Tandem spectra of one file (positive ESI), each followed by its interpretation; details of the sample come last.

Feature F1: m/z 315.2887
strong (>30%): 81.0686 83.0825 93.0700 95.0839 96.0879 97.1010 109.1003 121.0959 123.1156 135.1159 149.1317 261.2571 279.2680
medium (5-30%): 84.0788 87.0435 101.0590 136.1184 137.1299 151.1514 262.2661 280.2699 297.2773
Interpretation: C19H39O3+; most likely C19H38O3 as [M+H]+. No structure assigned. Observed at 6.5 min.

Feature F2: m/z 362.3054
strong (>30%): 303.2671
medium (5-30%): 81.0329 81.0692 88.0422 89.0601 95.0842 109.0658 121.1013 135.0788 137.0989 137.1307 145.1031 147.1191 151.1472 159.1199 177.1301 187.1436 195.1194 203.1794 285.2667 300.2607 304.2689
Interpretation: Ion formula C23H40NO2+; adduct and structure open. Observed at 6.6 min.

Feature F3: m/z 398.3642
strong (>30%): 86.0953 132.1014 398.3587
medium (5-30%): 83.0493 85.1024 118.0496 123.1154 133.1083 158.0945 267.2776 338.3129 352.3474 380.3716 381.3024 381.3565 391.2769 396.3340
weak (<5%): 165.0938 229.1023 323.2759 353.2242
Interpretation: C24H48NO3+; most likely C24H47NO3 as [M+H]+. No structure assigned. Likely class: Carboxylic acids and derivatives. Observed at 8.0 min.
Candidates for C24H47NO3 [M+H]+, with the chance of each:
  0.35 4-methyl-2-(octadecanoylamino)pentanoic acid, CCCCCCCCCCCCCCCCCC(=O)NC(CC(C)C)C(=O)O
  0.05 3-methyl-2-(octadecanoylamino)pentanoic acid, CCCCCCCCCCCCCCCCCC(=O)NC(C(=O)O)C(C)CC
  0.60 none of these

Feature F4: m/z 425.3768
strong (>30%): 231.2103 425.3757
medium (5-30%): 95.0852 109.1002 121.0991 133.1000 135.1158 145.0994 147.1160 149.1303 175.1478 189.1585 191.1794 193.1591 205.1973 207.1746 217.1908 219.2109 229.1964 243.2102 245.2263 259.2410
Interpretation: Ion formula C30H49O+; adduct and structure open. Observed at 8.8 min.
Candidates, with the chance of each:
  0.10 Lupenone, C=C(C)C1CCC2(C)CCC3(C)C(CCC4C5(C)CCC(=O)C(C)(C)C5CCC43C)C12 as [M+H]+
  0.05 Protopanaxadiol, CC(C)=CCCC(C)(O)C1CCC2(C)C1C(O)CC1C3(C)CCC(O)C(C)(C)C3CCC12C as [M+H-2H2O]+
  0.85 none of these

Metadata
Organism or sample type: Homo sapiens
Mass spectrometer: maXis impact HD
Study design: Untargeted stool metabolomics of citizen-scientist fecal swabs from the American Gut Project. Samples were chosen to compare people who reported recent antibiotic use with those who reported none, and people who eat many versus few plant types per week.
Extract: 90% ethanol-water
Material: stool (fecal swab)
Method: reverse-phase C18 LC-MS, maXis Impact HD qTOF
Dataset: American Gut Phase 1 - Metabolomics
Repository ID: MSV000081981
